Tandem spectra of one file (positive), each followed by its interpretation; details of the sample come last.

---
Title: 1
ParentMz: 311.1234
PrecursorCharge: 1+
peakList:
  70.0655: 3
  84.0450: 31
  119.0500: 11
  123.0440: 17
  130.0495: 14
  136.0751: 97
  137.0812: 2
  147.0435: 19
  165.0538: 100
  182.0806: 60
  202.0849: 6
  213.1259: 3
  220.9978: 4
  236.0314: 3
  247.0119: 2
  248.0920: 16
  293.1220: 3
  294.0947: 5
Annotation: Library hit: Glutamyltyrosine; C14H18N2O6; [M+H]+; NC(CCC(=O)NC(Cc1ccc(O)cc1)C(=O)O)C(=O)O. Isomers are not excluded.
Peaks: 84.0450 C4H6NO+; 123.0440 C7H7O2+; 130.0495 C5H8NO3+; 136.0751 C8H10NO+ tyrosine immonium; 147.0435 C9H7O2+; 165.0538 C9H9O3+; 182.0806 C9H12NO3+; 202.0849 C12H12NO2+; 248.0920 C13H14NO4+ loss of CH5NO2

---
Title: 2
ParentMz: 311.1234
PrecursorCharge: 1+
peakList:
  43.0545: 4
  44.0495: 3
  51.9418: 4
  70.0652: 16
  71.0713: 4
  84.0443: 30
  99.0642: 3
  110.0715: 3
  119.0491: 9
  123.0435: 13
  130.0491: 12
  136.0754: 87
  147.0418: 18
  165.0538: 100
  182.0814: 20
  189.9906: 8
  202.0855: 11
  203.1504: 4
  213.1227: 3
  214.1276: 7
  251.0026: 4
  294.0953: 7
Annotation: Glutamyltyrosine, C14H18N2O6, [M+H]+, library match (level 2). SMILES NC(CCC(=O)NC(Cc1ccc(O)cc1)C(=O)O)C(=O)O No standard was run, so an isomer is possible.
Peaks: 84.0443 C4H6NO+; 119.0491 C8H7O+; 123.0435 C7H7O2+; 130.0491 C5H8NO3+; 136.0754 C8H10NO+ tyrosine immonium; 165.0538 C9H9O3+; 182.0814 C9H12NO3+; 202.0855 C12H12NO2+; 294.0953 C14H16NO6+ loss of NH3

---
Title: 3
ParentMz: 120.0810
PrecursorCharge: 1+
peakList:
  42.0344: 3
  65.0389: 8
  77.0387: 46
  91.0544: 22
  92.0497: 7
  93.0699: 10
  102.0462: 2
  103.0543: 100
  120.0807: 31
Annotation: Composition C8H10N+; not identified further. (p = 1.00).
Peaks: 65.0389 C5H5+ loss of C3H5N; 77.0387 C6H5+ loss of C2H5N; 91.0544 C7H7+ loss of CH3N; 92.0497 C6H6N+ loss of C2H4; 93.0699 C7H9+ loss of HCN; 103.0543 C8H7+ loss of NH3; 120.0807 C8H10N+ precursor

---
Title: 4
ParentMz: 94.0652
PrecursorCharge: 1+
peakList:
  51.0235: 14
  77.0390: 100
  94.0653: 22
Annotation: Composition C6H8N+; not identified further. (p = 1.00).
Peaks: 51.0235 C4H3+ loss of C2H5N; 77.0390 C6H5+ loss of NH3; 94.0653 C6H8N+ precursor

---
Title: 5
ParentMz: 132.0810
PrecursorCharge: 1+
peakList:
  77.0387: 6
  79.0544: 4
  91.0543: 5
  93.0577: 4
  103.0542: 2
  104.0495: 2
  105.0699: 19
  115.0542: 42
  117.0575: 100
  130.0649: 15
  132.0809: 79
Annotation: Composition C9H10N+; not identified further. (p = 1.00).
Peaks: 77.0387 C6H5+ loss of C3H5N; 79.0544 C6H7+ loss of C3H3N; 91.0543 C7H7+ loss of C2H3N; 105.0699 C8H9+ loss of HCN; 115.0542 C9H7+ loss of NH3; 117.0575 C8H7N+•; 132.0809 C9H10N+ precursor

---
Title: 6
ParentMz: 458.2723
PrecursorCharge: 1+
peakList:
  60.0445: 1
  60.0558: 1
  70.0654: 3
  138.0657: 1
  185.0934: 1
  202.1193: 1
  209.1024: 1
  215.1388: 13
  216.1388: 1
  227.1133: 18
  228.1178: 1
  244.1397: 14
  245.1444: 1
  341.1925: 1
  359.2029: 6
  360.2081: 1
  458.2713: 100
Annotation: Ion C19H36N7O6+, likely [M+H]+ of C19H35N7O6; structure open. Class: Polypeptides. (p = 0.98).
Peaks: 60.0445 C2H6NO+; 70.0654 C4H8N+; 138.0657 C6H8N3O+; 215.1388 C10H19N2O3+; 227.1133 C9H15N4O3+; 244.1397 C9H18N5O3+; 359.2029 C14H27N6O5+ loss of C5H9NO; 458.2713 C19H36N7O6+ precursor
Possible structures for C19H35N7O6 [M+H]+ (probability): 20% CC(C)C(NC(=O)C1CCCN1C(=O)C(CCCNC(=N)N)NC(=O)C(N)CO)C(=O)O (in silico); 80% none of these

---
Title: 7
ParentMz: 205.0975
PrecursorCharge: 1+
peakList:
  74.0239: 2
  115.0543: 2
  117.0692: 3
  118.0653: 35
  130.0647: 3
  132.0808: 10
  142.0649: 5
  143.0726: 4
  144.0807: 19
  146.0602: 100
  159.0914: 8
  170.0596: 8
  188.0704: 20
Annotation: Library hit: Tryptophan; C11H12N2O2; [M+H]+; c12ccccc1[nH]cc2CC(N)C(=O)O. A positional isomer or stereoisomer could give the same spectrum.
Peaks: 74.0239 C2H4NO2+; 115.0543 C9H7+ loss of C2H6N2O2; 117.0692 C9H9+ loss of C2H4N2O2; 118.0653 C8H8N+ loss of C3H5NO2; 130.0647 C9H8N+ indolylmethyl (quinolinium); 132.0808 C9H10N+ loss of C2H3NO2; 142.0649 C10H8N+ loss of CH5NO2; 144.0807 C10H10N+ loss of CH3NO2; 146.0602 C9H8NO+ loss of C2H5NO; 159.0914 C10H11N2+ tryptophan immonium; 170.0596 C11H8NO+ loss of H2O + NH3; 188.0704 C11H10NO2+ loss of NH3

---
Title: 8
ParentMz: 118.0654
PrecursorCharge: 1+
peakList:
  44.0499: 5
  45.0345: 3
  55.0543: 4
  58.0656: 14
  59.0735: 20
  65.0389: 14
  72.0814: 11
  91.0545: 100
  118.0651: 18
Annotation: Composition C8H8N+; not identified further. (p = 1.00).
Peaks: 65.0389 C5H5+ loss of C3H3N; 91.0545 C7H7+ loss of HCN; 118.0651 C8H8N+ precursor

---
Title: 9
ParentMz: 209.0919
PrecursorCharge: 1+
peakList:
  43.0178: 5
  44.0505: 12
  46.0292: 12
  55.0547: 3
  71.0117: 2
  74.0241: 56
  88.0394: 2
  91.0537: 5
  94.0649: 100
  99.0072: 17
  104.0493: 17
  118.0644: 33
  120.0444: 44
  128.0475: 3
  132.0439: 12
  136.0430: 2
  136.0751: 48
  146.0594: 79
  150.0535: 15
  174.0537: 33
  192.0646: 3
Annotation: C10H12N2O3, seen as [M+H]+. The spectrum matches Kynurenine, Nc1ccccc1C(=O)CC(N)C(=O)O (MSI level 2).
Peaks: 43.0178 C2H3O+; 46.0292 CH4NO+; 71.0117 C3H3O2+; 74.0241 C2H4NO2+; 91.0537 C7H7+; 94.0649 C6H8N+; 99.0072 C4H3O3+; 104.0493 C7H6N+; 118.0644 C8H8N+ loss of C2H5NO3; 120.0444 C7H6NO+ loss of C3H7NO2; 132.0439 C8H6NO+ loss of C2H7NO2; 136.0751 C8H10NO+ loss of C2H3NO2; 146.0594 C9H8NO+ loss of CH5NO2; 174.0537 C10H8NO2+ loss of H2O + NH3; 192.0646 C10H10NO3+ loss of NH3

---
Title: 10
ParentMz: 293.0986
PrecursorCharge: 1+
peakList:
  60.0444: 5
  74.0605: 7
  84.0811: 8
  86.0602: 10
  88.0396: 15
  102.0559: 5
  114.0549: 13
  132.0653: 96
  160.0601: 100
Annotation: EDTA, C10H16N2O8, [M+H]+, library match (level 2). SMILES C(=O)(O)CN(CCN(CC(=O)O)CC(=O)O)CC(=O)O.
Peaks: 60.0444 C2H6NO+; 74.0605 C3H8NO+; 86.0602 C4H8NO+; 88.0396 C3H6NO2+; 114.0549 C5H8NO2+; 132.0653 C5H10NO3+; 160.0601 C6H10NO4+

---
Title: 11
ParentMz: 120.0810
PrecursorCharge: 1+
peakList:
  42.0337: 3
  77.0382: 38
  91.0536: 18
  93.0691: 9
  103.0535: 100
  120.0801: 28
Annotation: Composition C8H10N+; not identified further. (p = 1.00).
Peaks: 77.0382 C6H5+ loss of C2H5N; 91.0536 C7H7+ loss of CH3N; 93.0691 C7H9+ loss of HCN; 103.0535 C8H7+ loss of NH3; 120.0801 C8H10N+ precursor

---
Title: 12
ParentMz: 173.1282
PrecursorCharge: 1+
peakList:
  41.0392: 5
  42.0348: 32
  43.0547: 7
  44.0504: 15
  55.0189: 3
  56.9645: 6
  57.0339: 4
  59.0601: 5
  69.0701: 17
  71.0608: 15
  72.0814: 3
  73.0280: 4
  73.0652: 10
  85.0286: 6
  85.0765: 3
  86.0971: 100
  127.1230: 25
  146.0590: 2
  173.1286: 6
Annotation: Ion C8H17N2O2+, likely [M+H]+ of C8H16N2O2; structure open. (p = 0.97).
Peaks: 41.0392 C3H5+; 43.0547 C3H7+; 57.0339 C3H5O+; 59.0601 C2H7N2+; 69.0701 C5H9+; 71.0608 C3H7N2+; 73.0280 C3H5O2+; 73.0652 C4H9O+; 85.0286 C4H5O2+ loss of C4H12N2; 86.0971 C5H12N+ loss of C3H5NO2; 127.1230 C7H15N2+ loss of CH2O2; 173.1286 C8H17N2O2+ precursor
Possible structures for C8H16N2O2 [M+H]+ (probability): 15% CC(N)=NC(CC(C)C)C(=O)O (in silico); 85% none of these

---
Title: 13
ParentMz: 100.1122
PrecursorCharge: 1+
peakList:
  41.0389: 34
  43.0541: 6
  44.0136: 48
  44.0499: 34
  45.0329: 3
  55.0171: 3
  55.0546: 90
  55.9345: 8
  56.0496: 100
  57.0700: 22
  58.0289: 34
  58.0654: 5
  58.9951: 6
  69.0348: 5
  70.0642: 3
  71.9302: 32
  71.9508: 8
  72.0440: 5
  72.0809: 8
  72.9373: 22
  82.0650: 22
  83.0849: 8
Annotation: Ion C6H14N+, likely [M+H]+ of C6H13N; structure open. (p = 0.98).
Peaks: 41.0389 C3H5+ loss of C3H9N; 43.0541 C3H7+ loss of C3H7N; 44.0499 C2H6N+ loss of C4H8; 55.0546 C4H7+ loss of C2H7N; 56.0496 C3H6N+ loss of C3H8; 57.0700 C4H9+ loss of C2H5N; 58.0654 C3H8N+ loss of C3H6; 72.0809 C4H10N+ loss of C2H4; 83.0849 C6H11+ loss of NH3
Possible structures for C6H13N [M+H]+ (probability): 7% Hexamethyleneimine, C1CCCNCC1; 6% CC1CCCCN1; 4% 4-Methylpiperidine, CC1CCNCC1; 4% Cyclohexylamine, NC1CCCCC1; 79% none of these

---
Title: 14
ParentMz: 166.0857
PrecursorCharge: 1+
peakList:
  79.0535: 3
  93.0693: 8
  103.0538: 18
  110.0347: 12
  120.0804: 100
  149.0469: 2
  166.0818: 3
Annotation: C9H11NO2, seen as [M+H]+. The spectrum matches Phenylalanine, NC(Cc1ccccc1)C(=O)O (MSI level 2). Regioisomers cannot be ruled out by MS2.
Peaks: 79.0535 C6H7+ loss of C3H5NO2; 93.0693 C7H9+ loss of C2H3NO2; 103.0538 C8H7+ loss of CH5NO2; 120.0804 C8H10N+ loss of CH2O2

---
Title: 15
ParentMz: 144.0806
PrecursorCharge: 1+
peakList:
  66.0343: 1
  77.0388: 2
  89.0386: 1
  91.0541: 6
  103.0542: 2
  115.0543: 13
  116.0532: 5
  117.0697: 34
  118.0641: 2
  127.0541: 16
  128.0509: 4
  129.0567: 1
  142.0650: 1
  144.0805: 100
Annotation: Composition C10H10N+; not identified further. (p = 1.00).
Peaks: 77.0388 C6H5+ loss of C4H5N; 91.0541 C7H7+ loss of C3H3N; 103.0542 C8H7+ loss of C2H3N; 115.0543 C9H7+ loss of CH3N; 117.0697 C9H9+ loss of HCN; 118.0641 C8H8N+ loss of C2H2; 127.0541 C10H7+ loss of NH3; 144.0805 C10H10N+ precursor

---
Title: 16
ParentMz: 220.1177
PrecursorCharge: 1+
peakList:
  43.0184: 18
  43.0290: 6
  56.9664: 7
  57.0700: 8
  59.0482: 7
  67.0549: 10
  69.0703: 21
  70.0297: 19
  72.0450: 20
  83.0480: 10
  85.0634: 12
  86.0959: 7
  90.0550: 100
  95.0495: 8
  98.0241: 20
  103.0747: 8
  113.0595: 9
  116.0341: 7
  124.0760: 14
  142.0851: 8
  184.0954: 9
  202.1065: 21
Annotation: Level 3: C9H17NO5 | [M+H]+ | pantothenic acid or isomer | CC(C)(CO)C(O)C(=O)NCCC(=O)O.
Peaks: 43.0184 C2H3O+; 57.0700 C4H9+; 59.0482 C3H7O+; 67.0549 C5H7+; 69.0703 C5H9+; 72.0450 C3H6NO+; 83.0480 C5H7O+; 86.0959 C5H12N+; 90.0550 C3H8NO2+; 95.0495 C6H7O+; 98.0241 C4H4NO2+; 103.0747 C5H11O2+; 113.0595 C6H9O2+; 116.0341 C4H6NO3+; 124.0760 C7H10NO+ loss of C2H8O4; 142.0851 C7H12NO2+ loss of C2H6O3; 202.1065 C9H16NO4+ loss of H2O

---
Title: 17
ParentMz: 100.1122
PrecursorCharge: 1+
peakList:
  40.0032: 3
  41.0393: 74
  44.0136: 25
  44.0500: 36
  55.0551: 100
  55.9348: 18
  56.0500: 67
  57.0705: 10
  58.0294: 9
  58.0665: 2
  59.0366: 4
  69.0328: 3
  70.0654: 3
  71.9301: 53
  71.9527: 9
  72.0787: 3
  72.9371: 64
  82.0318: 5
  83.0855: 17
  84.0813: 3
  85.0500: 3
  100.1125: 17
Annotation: Ion C6H14N+, likely [M+H]+ of C6H13N; structure open. (p = 0.98).
Peaks: 41.0393 C3H5+ loss of C3H9N; 44.0500 C2H6N+ loss of C4H8; 55.0551 C4H7+ loss of C2H7N; 56.0500 C3H6N+ loss of C3H8; 57.0705 C4H9+ loss of C2H5N; 83.0855 C6H11+ loss of NH3; 100.1125 C6H14N+ precursor
Possible structures for C6H13N [M+H]+ (probability): 7% Hexamethyleneimine, C1CCCNCC1; 6% CC1CCCCN1; 4% 4-Methylpiperidine, CC1CCNCC1; 4% Cyclohexylamine, NC1CCCCC1; 79% none of these

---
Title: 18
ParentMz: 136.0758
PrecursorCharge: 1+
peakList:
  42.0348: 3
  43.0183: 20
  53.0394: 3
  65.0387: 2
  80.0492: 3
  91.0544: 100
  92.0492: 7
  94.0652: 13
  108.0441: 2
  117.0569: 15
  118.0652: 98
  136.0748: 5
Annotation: Composition C8H10NO+; not identified further. (p = 1.00).
Peaks: 43.0183 C2H3O+ loss of C6H7N; 91.0544 C7H7+ loss of CH3NO; 92.0492 C6H6N+ loss of C2H4O; 94.0652 C6H8N+ loss of C2H2O; 117.0569 C8H7N+•; 118.0652 C8H8N+ loss of H2O; 136.0748 C8H10NO+ precursor

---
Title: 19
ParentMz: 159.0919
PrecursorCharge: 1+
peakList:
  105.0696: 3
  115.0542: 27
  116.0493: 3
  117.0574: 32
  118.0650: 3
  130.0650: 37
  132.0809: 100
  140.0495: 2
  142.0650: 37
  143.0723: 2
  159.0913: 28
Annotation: Ion C10H11N2+, likely [M+H]+ of C10H10N2; structure open. (p = 0.81).
Peaks: 115.0542 C9H7+ loss of CH4N2; 117.0574 C8H7N+•; 130.0650 C9H8N+ loss of CH3N; 132.0809 C9H10N+ loss of HCN; 142.0650 C10H8N+ loss of NH3; 159.0913 C10H11N2+ precursor
Possible structures for C10H10N2 [M+H]+ (probability): 15% 1,2,3,4-tetrahydropyrrolo[2,3-b]indole, c1ccc2c3c([nH]c2c1)NCC3; 85% none of these

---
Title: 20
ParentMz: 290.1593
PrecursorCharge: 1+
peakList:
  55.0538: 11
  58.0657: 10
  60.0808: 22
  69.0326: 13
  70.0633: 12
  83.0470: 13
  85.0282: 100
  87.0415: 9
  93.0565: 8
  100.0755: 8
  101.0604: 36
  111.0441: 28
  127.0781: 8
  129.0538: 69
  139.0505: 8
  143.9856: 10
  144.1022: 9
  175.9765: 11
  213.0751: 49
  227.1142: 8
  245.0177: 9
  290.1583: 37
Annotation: acylcarnitine; CAR 6:1;O2; C13H23NO6; [M+H]+.
Peaks: 55.0538 C4H7+; 58.0657 C3H8N+; 60.0808 C3H10N+; 69.0326 C4H5O+; 85.0282 C4H5O2+; 100.0755 C5H10NO+; 101.0604 C5H9O2+; 111.0441 C6H7O2+; 129.0538 C6H9O3+; 144.1022 C7H14NO2+; 213.0751 C10H13O5+ loss of C3H11NO; 290.1583 C13H24NO6+ precursor

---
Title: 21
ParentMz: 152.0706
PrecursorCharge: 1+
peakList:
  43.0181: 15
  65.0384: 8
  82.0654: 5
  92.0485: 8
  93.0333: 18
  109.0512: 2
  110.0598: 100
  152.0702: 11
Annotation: Neutral formula C8H9NO2 ([M+H]+); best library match Acetaminophen, SMILES c1(NC(C)=O)ccc(O)cc1. Ambiguous: 2-Acetamidophenol (CC(=O)Nc1ccccc1O) fits too.
Peaks: 43.0181 C2H3O+; 65.0384 C5H5+ loss of C3H5NO2; 82.0654 C5H8N+ loss of C3H2O2; 92.0485 C6H6N+ loss of C2H4O2; 93.0333 C6H5O+ loss of C2H5NO; 110.0598 C6H8NO+ loss of C2H2O; 152.0702 C8H10NO2+ precursor

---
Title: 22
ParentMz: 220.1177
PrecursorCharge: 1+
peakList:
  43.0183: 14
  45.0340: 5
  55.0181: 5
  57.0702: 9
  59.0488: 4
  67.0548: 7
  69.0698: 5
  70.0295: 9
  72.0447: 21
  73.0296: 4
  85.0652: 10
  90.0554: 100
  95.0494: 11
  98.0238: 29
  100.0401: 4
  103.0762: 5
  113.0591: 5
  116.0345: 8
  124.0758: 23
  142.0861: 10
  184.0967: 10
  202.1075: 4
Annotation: Level 2: pantothenic acid | C9H17NO5 | [M+H]+ | CC(C)(CO)C(O)C(=O)NCCC(=O)O Regioisomers cannot be ruled out by MS2.
Peaks: 43.0183 C2H3O+; 45.0340 C2H5O+; 55.0181 C3H3O+; 57.0702 C4H9+; 59.0488 C3H7O+; 67.0548 C5H7+; 69.0698 C5H9+; 70.0295 C3H4NO+; 72.0447 C3H6NO+; 85.0652 C5H9O+; 90.0554 C3H8NO2+; 95.0494 C6H7O+; 98.0238 C4H4NO2+; 113.0591 C6H9O2+; 116.0345 C4H6NO3+; 124.0758 C7H10NO+ loss of C2H8O4; 142.0861 C7H12NO2+ loss of C2H6O3; 184.0967 C9H14NO3+ loss of 2 H2O; 202.1075 C9H16NO4+ loss of H2O

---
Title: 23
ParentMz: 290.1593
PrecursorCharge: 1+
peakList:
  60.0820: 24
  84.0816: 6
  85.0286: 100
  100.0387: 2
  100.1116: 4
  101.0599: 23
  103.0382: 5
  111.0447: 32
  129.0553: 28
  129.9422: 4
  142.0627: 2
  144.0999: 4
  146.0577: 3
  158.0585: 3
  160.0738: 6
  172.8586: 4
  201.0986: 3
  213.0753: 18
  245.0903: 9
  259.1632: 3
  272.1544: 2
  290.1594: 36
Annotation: [M+H]+ of CAR 6:1;O2, C13H23NO6 (rule-based lipid annotation).
Peaks: 85.0286 C4H5O2+; 101.0599 C5H9O2+; 103.0382 C4H7O3+; 111.0447 C6H7O2+; 213.0753 C10H13O5+ loss of C3H11NO; 290.1594 C13H24NO6+ precursor

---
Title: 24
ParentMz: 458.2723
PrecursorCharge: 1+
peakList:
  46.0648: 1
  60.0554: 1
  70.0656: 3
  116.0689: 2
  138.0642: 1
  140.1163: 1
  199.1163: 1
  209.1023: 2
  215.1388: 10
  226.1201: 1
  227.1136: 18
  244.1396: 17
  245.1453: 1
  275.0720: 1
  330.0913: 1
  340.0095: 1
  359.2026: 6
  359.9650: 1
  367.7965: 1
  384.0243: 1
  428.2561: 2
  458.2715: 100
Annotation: Ion C19H36N7O6+, likely [M+H]+ of C19H35N7O6; structure open. Class: Polypeptides. (p = 0.93).
Peaks: 46.0648 C2H8N+; 70.0656 C4H8N+; 215.1388 C10H19N2O3+; 227.1136 C9H15N4O3+; 244.1396 C9H18N5O3+; 275.0720 C7H11N6O6+; 359.2026 C14H27N6O5+ loss of C5H9NO; 458.2715 C19H36N7O6+ precursor
Possible structures for C19H35N7O6 [M+H]+ (probability): 20% CC(C)C(NC(=O)C1CCCN1C(=O)C(CCCNC(=N)N)NC(=O)C(N)CO)C(=O)O (in silico); 80% none of these

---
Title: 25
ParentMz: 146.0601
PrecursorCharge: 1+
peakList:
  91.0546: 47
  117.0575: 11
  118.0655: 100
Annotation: Composition C9H8NO+; not identified further. (p = 1.00).
Peaks: 91.0546 C7H7+ loss of C2HNO; 117.0575 C8H7N+•; 118.0655 C8H8N+ loss of CO

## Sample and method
Organism or sample type: Homo sapiens
Instrument: 6545 Q-TOF LC/MS
Dataset: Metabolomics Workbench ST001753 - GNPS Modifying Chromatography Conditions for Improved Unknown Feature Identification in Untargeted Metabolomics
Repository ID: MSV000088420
